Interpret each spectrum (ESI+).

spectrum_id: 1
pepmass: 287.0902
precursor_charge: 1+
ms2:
- [133.063, 12, "C9H9O+"]
- [153.017, 100, "C7H5O4+"]
- [154.021, 7]
- [161.058, 27, "C10H9O2+"]
- [287.091, 7, "precursor"]
Call: Neutral formula C16H14O5 ([M+H]+); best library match isosakuranetin, SMILES COc1ccc(C2CC(=O)c3c(O)cc(O)cc3O2)cc1. RT 4.6 min.

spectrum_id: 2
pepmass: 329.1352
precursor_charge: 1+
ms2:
- [187.037, 2]
- [189.050, 1, "C9H10NaO3+"]
- [190.055, 1]
- [229.083, 1]
- [257.079, 3]
- [263.068, 1]
- [280.086, 1]
- [283.093, 14, "C15H16NaO4+"]
- [284.096, 1]
- [329.135, 100, "precursor"]
Call: Likely formula C17H22O5 ([M+Na]+, ion C17H22NaO5+). RT 5.4 min.
Structure candidates for C17H22O5 [M+Na]+, most likely first: CCOC(C)(C)C(O)Cc1c(OC)ccc2ccc(=O)oc12: 0.36; 8-(2-ethoxy-3-hydroxy-3-methylbutyl)-7-methoxychromen-2-one, CCOC(Cc1c(OC)ccc2ccc(=O)oc12)C(C)(C)O: 0.05; none of these: 0.59

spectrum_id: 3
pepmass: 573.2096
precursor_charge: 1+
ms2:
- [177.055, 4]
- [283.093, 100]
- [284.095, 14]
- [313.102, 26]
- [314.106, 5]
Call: Likely formula C31H34O9 ([M+Na]+, ion C31H34NaO9+). RT 5.3 min.

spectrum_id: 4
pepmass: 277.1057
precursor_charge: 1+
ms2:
- [131.048, 46, "C9H7O+"]
- [159.043, 19, "C10H7O2+"]
- [173.058, 25, "C11H9O2+"]
- [175.038, 15, "C10H7O3+"]
- [187.037, 28, "C11H7O3+"]
- [189.053, 100, "C11H9O3+"]
- [190.056, 13]
- [201.052, 22, "C12H9O3+"]
- [205.050, 16]
- [243.100, 38]
Call: Likely formula C15H16O5 ([M+H]+, ion C15H17O5+). RT 5.0 min.
Structure candidates for C15H16O5 [M+H]+, most likely first: C=C(C)C(Cc1c(OC)ccc2ccc(=O)oc12)OO: 0.45; none of these: 0.55

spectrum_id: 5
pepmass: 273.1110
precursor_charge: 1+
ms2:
- [133.064, 18, "C9H9O+"]
- [161.059, 98, "C10H9O2+"]
- [189.053, 23, "C11H9O3+"]
- [203.069, 23, "C12H11O3+"]
- [205.048, 18, "C11H9O4+"]
- [215.069, 19, "C13H11O3+"]
- [219.064, 100, "C12H11O4+"]
- [227.070, 17, "C14H11O3+"]
- [229.048, 36, "C13H9O4+"]
- [243.064, 72, "C14H11O4+"]
Call: Composition C16H17O4+; not identified further. RT 5.3 min.

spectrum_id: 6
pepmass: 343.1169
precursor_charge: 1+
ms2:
- [181.012, 4, "C8H5O5+"]
- [285.075, 8, "C16H13O5+"]
- [313.070, 100, "C17H13O6+"]
- [314.073, 17]
- [328.093, 9]
- [343.117, 34, "precursor"]
Call: [M+H]+ of 6-Demethoxytangeretin (C19H18O6); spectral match. COc1ccc(-c2cc(=O)c3c(OC)cc(OC)c(OC)c3o2)cc1. RT 5.5 min.

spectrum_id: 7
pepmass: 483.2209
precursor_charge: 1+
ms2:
- [109.027, 16, "C6H5O2+"]
- [127.037, 24, "C6H7O3+"]
- [133.100, 12, "C10H13+"]
- [137.096, 22, "C9H13O+"]
- [147.079, 17, "C10H11O+"]
- [159.029, 15]
- [159.116, 22, "C12H15+"]
- [217.158, 100, "C15H21O+"]
- [218.160, 19]
- [235.169, 36, "C15H23O2+"]
Call: Composition C24H35O10+; not identified further. Likely class: Prenol lipids. RT 5.0 min.

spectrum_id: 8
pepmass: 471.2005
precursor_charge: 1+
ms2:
- [133.101, 20, "C10H13+"]
- [147.117, 23]
- [161.058, 100, "C10H9O2+"]
- [203.178, 74, "C15H23+"]
- [221.187, 21, "C15H25O+"]
- [367.190, 18, "C23H27O4+"]
- [425.195, 96, "C25H29O6+"]
- [426.198, 33]
- [427.205, 22, "C25H31O6+"]
- [471.203, 26]
Call: [M+H]+ of C26H30O8: Limonin, CC1(C)OC2CC(=O)OCC23C1CC(=O)C1(C)C3CCC2(C)C(c3ccoc3)OC(=O)C3OC321, or an isomer much like it. RT 5.4 min.
Structure candidates for C26H30O8 [M+H]+, most likely first: Limonin, CC1(C)OC2CC(=O)OCC23C1CC(=O)C1(C)C3CCC2(C)C(c3ccoc3)OC(=O)C3OC321: 0.40; none of these: 0.60

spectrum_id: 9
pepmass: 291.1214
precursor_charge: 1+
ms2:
- [133.064, 7, "C9H9O+"]
- [161.058, 54, "C10H9O2+"]
- [162.062, 5]
- [189.053, 6, "C11H9O3+"]
- [207.064, 4]
- [219.064, 100, "C12H11O4+"]
- [220.067, 11]
Call: Likely formula C16H18O5 ([M+H]+, ion C16H19O5+). RT 5.6 min.
Structure candidates, most likely first: Isosibiricin, COc1cc(OC)c2ccc(=O)oc2c1CC(=O)C(C)C as [M+H]+: 0.12; Sibiricin, COc1cc(OC)c2ccc(=O)oc2c1CC1OC1(C)C as [M+H]+: 0.04; Isomexoticin, COc1cc(OC)c2ccc(=O)oc2c1CC(O)C(C)(C)O as [M+H-H2O]+: 0.03; none of these: 0.81

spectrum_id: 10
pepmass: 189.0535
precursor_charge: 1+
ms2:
- [102.045, 4]
- [103.053, 51, "C8H7+"]
- [104.058, 5]
- [105.044, 5]
- [131.048, 100, "C9H7O+"]
- [132.052, 8]
- [189.052, 12, "precursor"]
Call: Composition C11H9O3+; not identified further. May be an in-source fragment. May be an in-source fragment of scan 5. RT 5.3 min.

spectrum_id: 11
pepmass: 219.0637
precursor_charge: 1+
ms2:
- [90.045, 5]
- [103.054, 11, "C8H7+"]
- [105.070, 9, "C8H9+"]
- [118.040, 42]
- [133.064, 46, "C9H9O+"]
- [146.035, 36]
- [161.058, 100, "C10H9O2+"]
- [162.062, 7]
- [189.053, 5, "C11H9O3+"]
- [219.065, 18, "precursor"]
Call: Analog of Anhydrobrazilic Acid (COc1ccc2c(=O)c(CC(=O)O)coc2c1); mass difference -15.9949, -O. That gives C12H10O4 ([M+H]+). Probably one oxygen fewer (a deoxy form); the site is not known. The link is tentative. Possibly an in-source product of scan 9. RT 5.6 min.

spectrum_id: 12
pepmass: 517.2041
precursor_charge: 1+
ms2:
- [139.037, 4, "C7H7O3+"]
- [163.038, 2, "C9H7O3+"]
- [185.037, 3]
- [189.053, 4, "C11H9O3+"]
- [201.034, 21, "C6H10NaO6+"]
- [203.049, 2, "C6H12NaO6+"]
- [355.171, 33]
- [356.179, 10]
- [388.164, 2]
- [517.204, 100, "precursor"]
Call: Likely formula C25H34O10 ([M+Na]+, ion C25H34NaO10+). RT 4.8 min.
Structure candidates for C25H34O10 [M+Na]+, most likely first: Diversoside, CC(=CCOc1ccc2ccc(=O)oc2c1)CCC(OC1OC(CO)C(O)C(O)C1O)C(C)(C)O: 0.46; CC(=CCOc1ccc2ccc(=O)oc2c1)CCC(O)C(C)(C)OC1OC(CO)C(O)C(O)C1O: 0.06; none of these: 0.48

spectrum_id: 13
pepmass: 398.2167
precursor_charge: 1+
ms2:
- [137.131, 26, "C10H17+"]
- [184.059, 10, "C8H10NO4+"]
- [188.054, 7, "C7H10NO5+"]
- [226.070, 13, "C10H12NO5+"]
- [242.066, 13, "C10H12NO6+"]
- [244.081, 18, "C10H14NO6+"]
- [312.181, 12]
- [370.218, 16, "C19H32NO6+"]
- [380.206, 10, "C20H30NO6+"]
- [398.217, 100, "precursor"]
Call: Composition C20H32NO7+; not identified further. RT 5.4 min.

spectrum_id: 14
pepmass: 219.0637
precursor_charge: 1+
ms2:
- [103.054, 10, "C8H7+"]
- [105.068, 8, "C8H9+"]
- [118.040, 40]
- [131.045, 5]
- [133.063, 47, "C9H9O+"]
- [146.034, 37]
- [161.058, 100, "C10H9O2+"]
- [162.062, 11]
- [189.054, 6, "C11H9O3+"]
- [219.062, 15, "precursor"]
Call: Level 3: related to the [M+H]+ ion of Anhydrobrazilic Acid, COc1ccc2c(=O)c(CC(=O)O)coc2c1, with -O (-15.9949 Da). So [M+H]+ of C12H10O4. Likely change: one oxygen fewer (a deoxy form). Treat the relationship as a lead only. RT 4.7 min.

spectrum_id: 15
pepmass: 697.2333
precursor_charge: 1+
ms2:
- [97.026, 5]
- [103.038, 9, "C4H7O3+"]
- [127.038, 49, "C6H7O3+"]
- [145.048, 30, "C6H9O4+"]
- [187.058, 11, "C8H11O5+"]
- [229.084, 19, "C14H13O3+"]
- [247.094, 100, "C14H15O4+"]
- [248.098, 15]
- [271.080, 9, "C12H15O7+"]
- [289.091, 7, "C12H17O8+"]
Call: Likely formula C32H40O17 ([M+H]+, ion C32H41O17+). RT 4.6 min.

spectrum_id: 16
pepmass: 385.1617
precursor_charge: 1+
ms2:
- [126.064, 5]
- [193.119, 6, "C10H18NaO2+"]
- [194.127, 17]
- [214.020, 16]
- [215.029, 100, "C10H8NaO4+"]
- [216.033, 6]
- [233.043, 4, "C12H9O5+"]
- [382.224, 5]
- [383.224, 4]
- [385.161, 39, "precursor"]
Call: Likely formula C20H26O6 ([M+Na]+, ion C20H26NaO6+). RT 5.0 min.
Structure candidates for C20H26O6 [M+Na]+, most likely first: COc1c(OCC=C(C)CCC(O)C(C)(C)O)ccc2ccc(=O)oc12: 0.16; COc1cc2ccc(=O)oc2cc1OCC=C(C)CCC(O)C(C)(C)O: 0.05; COc1cc2ccc(=O)oc2cc1OCC=C(C)C(O)CCC(C)(C)O: 0.04; none of these: 0.75

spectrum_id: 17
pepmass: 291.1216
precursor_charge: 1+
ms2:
- [133.063, 8, "C9H9O+"]
- [161.058, 58, "C10H9O2+"]
- [162.061, 7]
- [189.054, 7, "C11H9O3+"]
- [207.063, 4, "C11H11O4+"]
- [219.064, 100, "C12H11O4+"]
- [220.067, 11]
Call: Likely formula C16H18O5 ([M+H]+, ion C16H19O5+). RT 4.6 min.
Structure candidates, most likely first: Isosibiricin, COc1cc(OC)c2ccc(=O)oc2c1CC(=O)C(C)C as [M+H]+: 0.10; Sibiricin, COc1cc(OC)c2ccc(=O)oc2c1CC1OC1(C)C as [M+H]+: 0.04; Isomexoticin, COc1cc(OC)c2ccc(=O)oc2c1CC(O)C(C)(C)O as [M+H-H2O]+: 0.03; none of these: 0.83

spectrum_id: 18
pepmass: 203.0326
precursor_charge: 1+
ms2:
- [91.054, 19]
- [103.053, 4]
- [119.048, 13, "C8H7O+"]
- [131.048, 19, "C9H7O+"]
- [147.043, 100, "C9H7O2+"]
- [148.046, 8]
- [159.043, 10, "C10H7O2+"]
- [175.037, 4]
- [203.033, 32, "precursor"]
Call: Composition C11H7O4+; not identified further. RT 5.6 min.

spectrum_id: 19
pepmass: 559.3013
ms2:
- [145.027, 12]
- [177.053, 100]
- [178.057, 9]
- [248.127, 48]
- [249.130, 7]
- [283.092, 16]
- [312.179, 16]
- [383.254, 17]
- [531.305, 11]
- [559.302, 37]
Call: No confident match or formula. RT 6.0 min.

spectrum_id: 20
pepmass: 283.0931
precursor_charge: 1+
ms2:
- [131.048, 87, "C9H7O+"]
- [132.052, 17]
- [159.043, 35, "C10H7O2+"]
- [173.059, 30, "C11H9O2+"]
- [175.037, 15, "C10H7O3+"]
- [177.050, 14, "C8H10NaO3+"]
- [189.053, 100, "C11H9O3+"]
- [190.059, 21]
- [201.053, 22, "C12H9O3+"]
- [283.093, 99, "precursor"]
Call: Likely formula C15H16O4 ([M+Na]+, ion C15H16NaO4+). RT 5.3 min.
Structure candidates for C15H16O4 [M+Na]+, most likely first: Meranzin, COc1ccc2ccc(=O)oc2c1CC1OC1(C)C: 0.27; Auraptenol, C=C(C)C(O)Cc1c(OC)ccc2ccc(=O)oc12: 0.18; Micromarin F, COc1ccc2ccc(=O)oc2c1CC=C(C)CO: 0.07; 8-(1-hydroxy-3-methylbut-2-en-2-yl)-7-methoxychromen-2-one, COc1ccc2ccc(=O)oc2c1C(CO)=C(C)C: 0.04; none of these: 0.44

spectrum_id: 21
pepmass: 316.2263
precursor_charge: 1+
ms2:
- [194.115, 5, "C11H16NO2+"]
- [208.132, 2, "C12H18NO2+"]
- [232.132, 12, "C14H18NO2+"]
- [233.139, 7]
- [234.145, 2]
- [247.155, 16]
- [248.159, 3]
- [286.179, 3, "C18H24NO2+"]
- [301.202, 3]
- [316.226, 100, "precursor"]
Call: Composition C20H30NO2+; not identified further. RT 4.8 min.

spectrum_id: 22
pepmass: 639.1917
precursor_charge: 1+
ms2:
- [103.038, 12, "C4H7O3+"]
- [109.027, 14, "C6H5O2+"]
- [127.037, 65, "C6H7O3+"]
- [145.048, 12, "C6H9O4+"]
- [187.037, 11, "C11H7O3+"]
- [229.084, 35, "C14H13O3+"]
- [231.047, 14, "C9H11O7+"]
- [247.095, 100, "C14H15O4+"]
- [248.099, 16]
- [331.081, 32, "C17H15O7+"]
Call: Likely formula C29H34O16 ([M+H]+, ion C29H35O16+). RT 4.5 min.

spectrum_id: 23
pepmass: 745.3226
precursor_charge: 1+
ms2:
- [135.116, 10, "C10H15+"]
- [153.126, 39, "C10H17O+"]
- [154.129, 4]
- [203.033, 100, "C11H7O4+"]
- [204.036, 11]
- [215.032, 8, "C12H7O4+"]
- [337.142, 3]
Call: Composition C42H49O12+; not identified further. RT 5.6 min.
Structure candidates for C21H24O6 [2M+H]+, most likely first: 6',7'-Dihydroxybergamottin, CC(=CCOc1c2ccoc2cc2oc(=O)ccc12)CCC(O)C(C)(C)O: 0.30; CC(=CCOc1c2occc2cc2ccc(=O)oc12)CCC(O)C(C)(C)O: 0.28; none of these: 0.42

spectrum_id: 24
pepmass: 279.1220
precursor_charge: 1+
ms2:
- [131.048, 37, "C9H7O+"]
- [132.051, 4]
- [159.043, 6, "C10H7O2+"]
- [161.059, 4, "C10H9O2+"]
- [177.049, 6]
- [189.053, 100, "C11H9O3+ (*Cc1c(OC)ccc2ccc(=O)oc12)"]
- [190.057, 13]
- [243.100, 6, "C15H15O3+"]
- [261.110, 3]
Call: Meranzin, C15H18O5, [M+H]+, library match (level 2). SMILES C(C)(C)(O)C(O)Cc1c(OC)ccc2ccc(=O)oc12 Stereochemistry is not determined. RT 5.3 min.

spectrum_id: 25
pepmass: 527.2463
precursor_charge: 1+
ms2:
- [245.061, 10]
- [279.191, 12]
- [289.052, 32]
- [441.245, 23]
- [442.250, 8]
- [465.247, 5]
- [483.255, 89, "C23H40NaO9+"]
- [484.259, 27]
- [525.232, 5]
- [527.246, 100, "precursor"]
Call: Likely formula C24H40O11 ([M+Na]+, ion C24H40NaO11+). RT 4.6 min.

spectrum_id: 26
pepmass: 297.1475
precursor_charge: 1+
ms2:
- [91.054, 14, "C7H7+"]
- [93.069, 20, "C7H9+"]
- [107.085, 34, "C8H11+"]
- [135.116, 31, "C10H15+"]
- [147.043, 21, "C9H7O2+"]
- [163.037, 96, "C9H7O3+"]
- [175.038, 100, "C10H7O3+"]
- [189.053, 25, "C11H9O3+"]
- [199.037, 45, "C12H7O3+"]
- [213.053, 29, "C13H9O3+"]
Call: Composition C19H21O3+; not identified further. RT 5.2 min.

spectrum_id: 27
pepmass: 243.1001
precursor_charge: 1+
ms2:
- [103.053, 11, "C8H7+"]
- [131.048, 100, "C9H7O+"]
- [132.052, 12]
- [145.064, 9, "C10H9O+"]
- [159.043, 21, "C10H7O2+"]
- [173.057, 14, "C11H9O2+"]
- [185.058, 15, "C12H9O2+"]
- [189.053, 38, "C11H9O3+"]
- [201.053, 9, "C12H9O3+"]
- [213.053, 17, "C13H9O3+"]
Call: Composition C15H15O3+; not identified further. Likely class: Coumarins and derivatives. RT 4.9 min.

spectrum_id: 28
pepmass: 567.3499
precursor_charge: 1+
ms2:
- [224.102, 22, "C10H14N3O3+"]
- [242.112, 72, "C10H16N3O4+"]
- [327.202, 75]
- [328.204, 14]
- [355.197, 100, "C16H27N4O5+"]
- [356.199, 17]
- [426.271, 23]
- [454.265, 55]
- [539.355, 24, "C26H47N6O6+"]
- [567.350, 33, "precursor"]
Call: Likely formula C27H46N6O7 ([M+H]+, ion C27H47N6O7+). RT 4.7 min.
Structure candidates for C27H46N6O7 [M+H]+, most likely first: Cyclo(glycylleucylvalylleucylprolylseryl), CC(C)CC1N=C(O)C(C(C)C)N=C(O)C(CC(C)C)N=C(O)CN=C(O)C(CO)N=C(O)C2CCCN2C1=O: 0.09; CCC(C)C1NC(=O)CNC(=O)C(CO)NC(=O)C2CCCN2C(=O)C(C(C)CC)NC(=O)C(C(C)C)NC1=O (in silico): 0.06; none of these: 0.85

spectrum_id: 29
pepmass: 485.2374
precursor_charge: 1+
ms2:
- [109.101, 9, "C8H13+"]
- [127.036, 13, "C6H7O3+"]
- [135.116, 18, "C10H15+"]
- [161.132, 8, "C12H17+"]
- [167.106, 8, "C10H15O2+"]
- [203.179, 10, "C15H23+"]
- [217.157, 11, "C15H21O+"]
- [219.172, 14, "C15H23O+"]
- [237.183, 100, "C15H25O2+"]
- [238.187, 24]
Call: Composition C24H37O10+; not identified further. RT 4.6 min.

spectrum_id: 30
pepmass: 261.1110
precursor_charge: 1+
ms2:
- [103.052, 12, "C8H7+"]
- [131.048, 100, "C9H7O+"]
- [132.051, 5]
- [149.059, 6, "C9H9O2+"]
- [159.044, 7, "C10H7O2+"]
- [161.057, 6, "C10H9O2+"]
- [177.052, 15, "C10H9O3+"]
- [189.053, 92, "C11H9O3+"]
- [190.059, 9]
- [205.048, 28, "C11H9O4+"]
Call: Composition C15H17O4+; not identified further. RT 5.8 min.

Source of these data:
Source given for the study: food metagenome
Mass spectrometer: maXis
Preparation in this study: Standard ethanol extraction of food; C18 reversed-phase UHPLC, Bruker maXis Impact QTOF, positive polarity LC-MS/MS.
Material: Grapefruit_peel
Extract: ethanol
Method: C18 UHPLC, positive mode, maXis Impact
Title: GFOP - Food - plate26 fruit/veg mixed
